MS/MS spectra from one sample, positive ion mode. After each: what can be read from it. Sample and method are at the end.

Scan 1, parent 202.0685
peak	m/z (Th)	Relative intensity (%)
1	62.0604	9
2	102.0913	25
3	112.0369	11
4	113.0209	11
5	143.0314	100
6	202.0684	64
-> C6H13NNaO5+; most likely C6H13NO5 as [M+Na]+. No structure assigned. RT 18 s.
Chance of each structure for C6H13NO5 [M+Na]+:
  Glucosamine, NC1C(O)OC(CO)C(O)C1O, p=30%
  2-amino-3,4,5,6-tetrahydroxyhexanal, NC(C=O)C(O)C(O)C(O)CO, p=10%
  6-iminohexane-1,2,3,4,5-pentol, N=CC(O)C(O)C(O)C(O)CO, p=3%
  none of these, p=57%
Annotated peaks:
  202.0684 = C6H13NNaO5+ precursor
  143.0314 = C4H8NaO4+ (C2H5NO lost)
  113.0209 = C3H6NaO3+ (C3H7NO2 lost)
  112.0369 = C3H7NNaO2+ (C3H6O3 lost)
  62.0604 = C2H8NO+

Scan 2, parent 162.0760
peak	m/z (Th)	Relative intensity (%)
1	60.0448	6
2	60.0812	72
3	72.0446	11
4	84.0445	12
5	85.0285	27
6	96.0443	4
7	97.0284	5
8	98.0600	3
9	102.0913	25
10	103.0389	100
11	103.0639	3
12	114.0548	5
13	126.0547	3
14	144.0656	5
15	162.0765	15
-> The ion is C6H12NO4+. RT 18 s.
Annotated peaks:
  162.0765 = C6H12NO4+ precursor
  144.0656 = C6H10NO3+ (H2O lost)
  114.0548 = C5H8NO2+ (CH4O2 lost)
  103.0389 = C4H7O3+ (C2H5NO lost)
  97.0284 = C5H5O2+ (CH7NO2 lost)
  96.0443 = C5H6NO+ (CH6O3 lost)
  85.0285 = C4H5O2+ (C2H7NO2 lost)
  84.0445 = C4H6NO+ (C2H6O3 lost)
  72.0446 = C3H6NO+ (C3H6O3 lost)
  60.0812 = C3H10N+
  60.0448 = C2H6NO+

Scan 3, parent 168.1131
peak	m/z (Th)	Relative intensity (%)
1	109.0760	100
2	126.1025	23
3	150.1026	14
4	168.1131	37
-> C8H14N3O+; most likely C8H13N3O as [M+H]+. No structure assigned. RT 20 s.
Chance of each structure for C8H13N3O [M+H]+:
  N-[2-(1-methylimidazol-4-yl)ethyl]acetamide, CC(=O)NCCc1cn(C)cn1, p=17%
  CC(=O)N(C)CCc1c[nH]cn1 (in silico), p=12%
  N-[2-(2-methyl-1H-imidazol-5-yl)ethyl]acetamide, CC(=O)NCCc1cnc(C)[nH]1, p=9%
  none of these, p=62%
Annotated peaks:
  168.1131 = C8H14N3O+ precursor
  150.1026 = C8H12N3+ (H2O lost)
  126.1025 = C6H12N3+ (C2H2O lost)
  109.0760 = C6H9N2+ (C2H5NO lost)

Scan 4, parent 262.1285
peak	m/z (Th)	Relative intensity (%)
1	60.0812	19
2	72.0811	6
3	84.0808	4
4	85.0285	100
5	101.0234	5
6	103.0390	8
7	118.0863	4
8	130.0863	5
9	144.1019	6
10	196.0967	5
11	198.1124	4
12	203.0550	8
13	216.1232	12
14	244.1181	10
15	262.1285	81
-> [M+H]+ of CAR 4:1;O2, C11H19NO6 (rule-based lipid annotation). RT 20 s.
Annotated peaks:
  262.1285 = C11H20NO6+ precursor
  244.1181 = C11H18NO5+ (H2O lost)
  216.1232 = C10H18NO4+ (CH2O2 lost)
  203.0550 = C8H11O6+ (C3H9N lost)
  196.0967 = C10H14NO3+ (CH6O3 lost)
  144.1019 = C7H14NO2+
  130.0863 = C6H12NO2+
  118.0863 = C5H12NO2+
  103.0390 = C4H7O3+
  101.0234 = C4H5O3+
  85.0285 = C4H5O2+
  84.0808 = C5H10N+
  72.0811 = C4H10N+
  60.0812 = C3H10N+

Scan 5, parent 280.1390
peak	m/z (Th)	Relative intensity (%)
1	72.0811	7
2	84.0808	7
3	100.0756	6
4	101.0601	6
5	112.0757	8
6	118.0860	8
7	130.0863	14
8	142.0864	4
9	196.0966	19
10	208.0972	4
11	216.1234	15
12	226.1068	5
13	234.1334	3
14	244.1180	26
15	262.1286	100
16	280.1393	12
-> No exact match. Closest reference: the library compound, CC(CO)NC(C=O)C(O)C(O)C(O)CO ([M+H]+ 238.1285), shifted by +42.0106 (+C2H2O). Likely C11H21NO7, observed as [M+H]+. Treat the relationship as a lead only. RT 22 s.
Annotated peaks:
  280.1393 = C11H22NO7+ precursor
  262.1286 = C11H20NO6+ (H2O lost)
  244.1180 = C11H18NO5+ (2 H2O lost)
  226.1068 = C11H16NO4+ (3 H2O lost)
  216.1234 = C10H18NO4+ (CH2O2 + H2O lost)
  208.0972 = C11H14NO3+ (H8O4 lost)
  196.0966 = C10H14NO3+ (CH8O4 lost)
  142.0864 = C7H12NO2+
  130.0863 = C6H12NO2+
  118.0860 = C5H12NO2+
  112.0757 = C6H10NO+
  100.0756 = C5H10NO+
  84.0808 = C5H10N+

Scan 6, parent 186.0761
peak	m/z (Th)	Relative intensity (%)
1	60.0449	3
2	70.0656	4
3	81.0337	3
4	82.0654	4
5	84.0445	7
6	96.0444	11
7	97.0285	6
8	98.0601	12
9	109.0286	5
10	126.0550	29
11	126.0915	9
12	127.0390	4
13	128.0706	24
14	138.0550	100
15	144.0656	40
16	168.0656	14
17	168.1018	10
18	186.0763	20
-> The ion is C8H12NO4+. RT 22 s.
Chance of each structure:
  N-acetylglucosamine, CC(=O)NC1C(O)OC(CO)C(O)C1O as [M+H-2H2O]+, p=30%
  N-Acetyl-D-Mannosamine, CC(=O)NC(C=O)C(O)C(O)C(O)CO as [M+H-2H2O]+, p=13%
  CC(=O)NC1C2OCC(O2)C(O)C1O as [M+H-H2O]+, p=9%
  2-Acetamidoglucal, CC(=O)NC1=COC(CO)C(O)C1O as [M+H-H2O]+, p=8%
  CC(=O)NC1=CC(O)C(CO)OC1O as [M+H-H2O]+, p=6%
  none of these, p=34%
Annotated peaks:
  186.0763 = C8H12NO4+ precursor
  168.0656 = C8H10NO3+ (H2O lost)
  144.0656 = C6H10NO3+ (C2H2O lost)
  138.0550 = C7H8NO2+ (CH4O2 lost)
  128.0706 = C6H10NO2+ (C2H2O2 lost)
  126.0550 = C6H8NO2+ (C2H4O2 lost)
  109.0286 = C6H5O2+ (C2H7NO2 lost)
  98.0601 = C5H8NO+ (C3H4O3 lost)
  97.0285 = C5H5O2+ (C3H7NO2 lost)
  96.0444 = C5H6NO+ (C3H6O3 lost)
  84.0445 = C4H6NO+
  82.0654 = C5H8N+
  70.0656 = C4H8N+

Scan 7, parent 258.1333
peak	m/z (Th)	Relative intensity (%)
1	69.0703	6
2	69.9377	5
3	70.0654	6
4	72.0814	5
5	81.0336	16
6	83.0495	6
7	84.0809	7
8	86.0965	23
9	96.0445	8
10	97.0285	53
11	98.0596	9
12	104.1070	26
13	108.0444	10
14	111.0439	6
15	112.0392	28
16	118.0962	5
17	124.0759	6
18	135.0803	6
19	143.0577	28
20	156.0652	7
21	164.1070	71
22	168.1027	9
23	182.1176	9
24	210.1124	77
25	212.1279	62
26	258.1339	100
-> The ion is C12H20NO5+. RT 24 s.
Annotated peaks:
  258.1339 = C12H20NO5+ precursor
  212.1279 = C11H18NO3+ (CH2O2 lost)
  210.1124 = C11H16NO3+ (CH4O2 lost)
  182.1176 = C10H16NO2+ (C2H4O3 lost)
  168.1027 = C9H14NO2+ (C3H6O3 lost)
  164.1070 = C10H14NO+ (C2H6O4 lost)
  156.0652 = C7H10NO3+
  135.0803 = C9H11O+
  124.0759 = C7H10NO+
  112.0392 = C5H6NO2+
  111.0439 = C6H7O2+
  108.0444 = C6H6NO+
  104.1070 = C5H14NO+
  98.0596 = C5H8NO+
  97.0285 = C5H5O2+
  96.0445 = C5H6NO+
  86.0965 = C5H12N+
  84.0809 = C5H10N+
  83.0495 = C5H7O+
  81.0336 = C5H5O+
  72.0814 = C4H10N+
  70.0654 = C4H8N+
  69.0703 = C5H9+

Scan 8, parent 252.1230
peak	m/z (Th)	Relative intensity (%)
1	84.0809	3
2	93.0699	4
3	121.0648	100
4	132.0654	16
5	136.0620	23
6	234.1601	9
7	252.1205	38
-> The ion is C13H18NO4+. RT 27 s.
Annotated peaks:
  252.1205 = C13H18NO4+ precursor
  132.0654 = C5H10NO3+
  121.0648 = C8H9O+
  93.0699 = C7H9+

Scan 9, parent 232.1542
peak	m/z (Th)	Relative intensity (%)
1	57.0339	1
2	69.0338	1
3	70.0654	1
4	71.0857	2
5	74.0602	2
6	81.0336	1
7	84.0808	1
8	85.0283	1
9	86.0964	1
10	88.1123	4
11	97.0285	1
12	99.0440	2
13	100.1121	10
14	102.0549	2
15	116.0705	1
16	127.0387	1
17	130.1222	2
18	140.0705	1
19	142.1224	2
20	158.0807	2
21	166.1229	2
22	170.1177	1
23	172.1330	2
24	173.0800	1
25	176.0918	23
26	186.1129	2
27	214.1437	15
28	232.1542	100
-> The ion is C11H22NO4+. RT 27 s.
Annotated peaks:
  232.1542 = C11H22NO4+ precursor
  214.1437 = C11H20NO3+ (H2O lost)
  186.1129 = C9H16NO3+ (C2H6O lost)
  176.0918 = C7H14NO4+ (C4H8 lost)
  173.0800 = C8H13O4+ (C3H9N lost)
  172.1330 = C9H18NO2+ (C2H4O2 lost)
  170.1177 = C9H16NO2+ (C2H6O2 lost)
  166.1229 = C10H16NO+ (CH6O3 lost)
  158.0807 = C7H12NO3+ (C4H10O lost)
  142.1224 = C8H16NO+ (C3H6O3 lost)
  130.1222 = C7H16NO+
  127.0387 = C6H7O3+
  116.0705 = C5H10NO2+
  102.0549 = C4H8NO2+
  100.1121 = C6H14N+
  99.0440 = C5H7O2+
  97.0285 = C5H5O2+
  88.1123 = C5H14N+
  86.0964 = C5H12N+
  85.0283 = C4H5O2+
  84.0808 = C5H10N+
  81.0336 = C5H5O+
  74.0602 = C3H8NO+
  71.0857 = C5H11+
  70.0654 = C4H8N+
  69.0338 = C4H5O+
  57.0339 = C3H5O+

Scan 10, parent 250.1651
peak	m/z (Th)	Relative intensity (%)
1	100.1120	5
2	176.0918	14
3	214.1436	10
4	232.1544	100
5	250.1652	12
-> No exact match. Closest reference: *NC(C=O)C(O)C(O)C(O)CO with * = one 10:1 alkyl chain ([M+H]+ 318.2275), shifted by -68.0626 (-C5H8). That gives C11H23NO5 ([M+H]+). The formula is firmer than the structure. RT 27 s.
Annotated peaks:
  250.1652 = C11H24NO5+ precursor
  232.1544 = C11H22NO4+ (H2O lost)
  214.1436 = C11H20NO3+ (2 H2O lost)
  176.0918 = C7H14NO4+ (C4H10O lost)
  100.1120 = C6H14N+

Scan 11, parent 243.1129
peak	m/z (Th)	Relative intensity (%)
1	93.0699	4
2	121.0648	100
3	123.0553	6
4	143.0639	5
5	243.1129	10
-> The ion is C14H15N2O2+. RT 31 s.
Annotated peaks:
  243.1129 = C14H15N2O2+ precursor
  123.0553 = C6H7N2O+
  121.0648 = C8H9O+
  93.0699 = C7H9+

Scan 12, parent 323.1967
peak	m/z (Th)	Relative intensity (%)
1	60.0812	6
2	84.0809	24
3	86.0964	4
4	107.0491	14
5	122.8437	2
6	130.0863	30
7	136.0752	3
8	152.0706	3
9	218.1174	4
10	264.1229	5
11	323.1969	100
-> Tentative composition C17H27N2O4+. Class: Carboxylic acids and derivatives. RT 33 s.
Annotated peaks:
  323.1969 = C17H27N2O4+ precursor
  264.1229 = C14H18NO4+ (C3H9N lost)
  218.1174 = C13H16NO2+
  152.0706 = C8H10NO2+
  136.0752 = C8H10NO+
  130.0863 = C6H12NO2+
  107.0491 = C7H7O+
  86.0964 = C5H12N+
  84.0809 = C5H10N+
  60.0812 = C3H10N+

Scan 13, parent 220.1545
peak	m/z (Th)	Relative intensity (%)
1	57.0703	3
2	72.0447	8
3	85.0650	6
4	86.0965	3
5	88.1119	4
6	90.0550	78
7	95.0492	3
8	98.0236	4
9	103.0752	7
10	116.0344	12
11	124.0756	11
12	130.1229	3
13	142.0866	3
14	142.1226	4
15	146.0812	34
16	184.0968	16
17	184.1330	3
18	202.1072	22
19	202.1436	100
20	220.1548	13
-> C10H22NO4+; most likely C10H21NO4 as [M+H]+. No structure assigned. RT 34 s.
Annotated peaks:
  220.1548 = C10H22NO4+ precursor
  202.1436 = C10H20NO3+ (H2O lost)
  146.0812 = C6H12NO3+ (C4H10O lost)
  142.1226 = C8H16NO+ (C2H6O3 lost)
  124.0756 = C7H10NO+ (C3H12O3 lost)
  116.0344 = C4H6NO3+
  103.0752 = C5H11O2+
  98.0236 = C4H4NO2+
  90.0550 = C3H8NO2+
  88.1119 = C5H14N+
  85.0650 = C5H9O+
  72.0447 = C3H6NO+

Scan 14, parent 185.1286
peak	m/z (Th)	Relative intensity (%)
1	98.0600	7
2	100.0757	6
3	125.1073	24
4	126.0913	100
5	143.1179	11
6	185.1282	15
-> The ion is C9H17N2O2+. RT 37 s.
Annotated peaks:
  185.1282 = C9H17N2O2+ precursor
  143.1179 = C7H15N2O+ (C2H2O lost)
  126.0913 = C7H12NO+ (C2H5NO lost)
  125.1073 = C7H13N2+ (C2H4O2 lost)
  100.0757 = C5H10NO+ (C4H7NO lost)
  98.0600 = C5H8NO+ (C4H9NO lost)

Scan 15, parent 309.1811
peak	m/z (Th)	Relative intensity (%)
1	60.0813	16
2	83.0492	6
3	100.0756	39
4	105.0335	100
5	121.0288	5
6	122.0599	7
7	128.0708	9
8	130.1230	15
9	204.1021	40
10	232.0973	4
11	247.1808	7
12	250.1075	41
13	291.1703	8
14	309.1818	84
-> The ion is C16H25N2O4+. RT 39 s.
Annotated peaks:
  309.1818 = C16H25N2O4+ precursor
  291.1703 = C16H23N2O3+ (H2O lost)
  250.1075 = C13H16NO4+ (C3H9N lost)
  247.1808 = C15H23N2O+ (CH2O3 lost)
  232.0973 = C13H14NO3+ (C3H11NO lost)
  204.1021 = C12H14NO2+
  130.1230 = C7H16NO+
  128.0708 = C6H10NO2+
  122.0599 = C7H8NO+
  121.0288 = C7H5O2+
  105.0335 = C7H5O+
  100.0756 = C5H10NO+
  83.0492 = C5H7O+
  60.0813 = C3H10N+

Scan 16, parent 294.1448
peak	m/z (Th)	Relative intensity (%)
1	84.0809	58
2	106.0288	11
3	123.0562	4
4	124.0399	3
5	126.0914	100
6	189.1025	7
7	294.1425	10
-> C14H20N3O4+; most likely C14H19N3O4 as [M+H]+. No structure assigned. RT 41 s.
Chance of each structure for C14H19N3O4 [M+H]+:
  CC(=O)NC(CCCCNC(=O)c1cccnc1)C(=O)O (in silico), p=12%
  CC(=O)NCCCCC(NC(=O)c1cccnc1)C(=O)O (in silico), p=7%
  none of these, p=81%
Annotated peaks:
  294.1425 = C14H20N3O4+ precursor
  189.1025 = C11H13N2O+
  126.0914 = C7H12NO+
  123.0562 = C6H7N2O+
  106.0288 = C6H4NO+
  84.0809 = C5H10N+

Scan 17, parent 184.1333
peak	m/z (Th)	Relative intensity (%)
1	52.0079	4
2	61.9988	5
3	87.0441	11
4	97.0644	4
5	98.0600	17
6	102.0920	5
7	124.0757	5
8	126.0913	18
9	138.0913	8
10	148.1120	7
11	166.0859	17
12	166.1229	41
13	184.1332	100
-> The ion is C10H18NO2+. RT 43 s.
Annotated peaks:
  184.1332 = C10H18NO2+ precursor
  166.1229 = C10H16NO+ (H2O lost)
  148.1120 = C10H14N+ (2 H2O lost)
  138.0913 = C8H12NO+ (C2H6O lost)
  126.0913 = C7H12NO+ (C3H6O lost)
  124.0757 = C7H10NO+ (C3H8O lost)
  102.0920 = C5H12NO+ (C5H6O lost)
  98.0600 = C5H8NO+ (C5H10O lost)
  97.0644 = C6H9O+ (C4H9NO lost)
  87.0441 = C4H7O2+ (C6H11N lost)

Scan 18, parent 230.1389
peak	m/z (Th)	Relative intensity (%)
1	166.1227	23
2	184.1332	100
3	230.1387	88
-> C11H20NO4+; most likely C11H19NO4 as [M+H]+. No structure assigned. RT 48 s.
Chance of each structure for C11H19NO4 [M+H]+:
  1-(5-carboxypentyl)pyrrolidine-2-carboxylic acid, O=C(O)CCCCCN1CCCC1C(=O)O, p=24%
  CC(C)CC(C(=O)O)N1CCCC1C(=O)O, p=13%
  O=C(O)CCCC(NC1CCCC1)C(=O)O, p=5%
  C=CCCCNC(CCCC(=O)O)C(=O)O (in silico), p=3%
  none of these, p=55%
Annotated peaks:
  230.1387 = C11H20NO4+ precursor
  184.1332 = C10H18NO2+ (CH2O2 lost)
  166.1227 = C10H16NO+ (CH2O2 + H2O lost)

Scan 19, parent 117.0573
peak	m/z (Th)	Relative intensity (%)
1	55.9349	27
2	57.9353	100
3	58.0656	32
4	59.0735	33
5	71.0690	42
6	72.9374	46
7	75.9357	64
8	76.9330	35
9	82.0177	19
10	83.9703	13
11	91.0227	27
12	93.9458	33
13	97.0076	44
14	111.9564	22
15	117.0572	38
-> Not annotated. RT 53 s.

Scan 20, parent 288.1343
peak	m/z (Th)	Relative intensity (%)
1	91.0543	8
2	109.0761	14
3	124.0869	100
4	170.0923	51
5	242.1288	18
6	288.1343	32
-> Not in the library, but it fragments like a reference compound (O=C(Cc1ccccc1)NC(Cc1cnc[nH]1)C(=O)O) offset by +14.0157 = +CH2. Ion C15H18N3O3+, neutral C15H17N3O3. Most simply one more CH2 (methylated form or homolog), position undetermined. RT 53 s.
Annotated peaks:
  288.1343 = C15H18N3O3+ precursor
  242.1288 = C14H16N3O+ (CH2O2 lost)
  170.0923 = C7H12N3O2+
  124.0869 = C6H10N3+
  109.0761 = C6H9N2+
  91.0543 = C7H7+

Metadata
Source given for the study: environmental samples
MS platform: Q Exactive
Study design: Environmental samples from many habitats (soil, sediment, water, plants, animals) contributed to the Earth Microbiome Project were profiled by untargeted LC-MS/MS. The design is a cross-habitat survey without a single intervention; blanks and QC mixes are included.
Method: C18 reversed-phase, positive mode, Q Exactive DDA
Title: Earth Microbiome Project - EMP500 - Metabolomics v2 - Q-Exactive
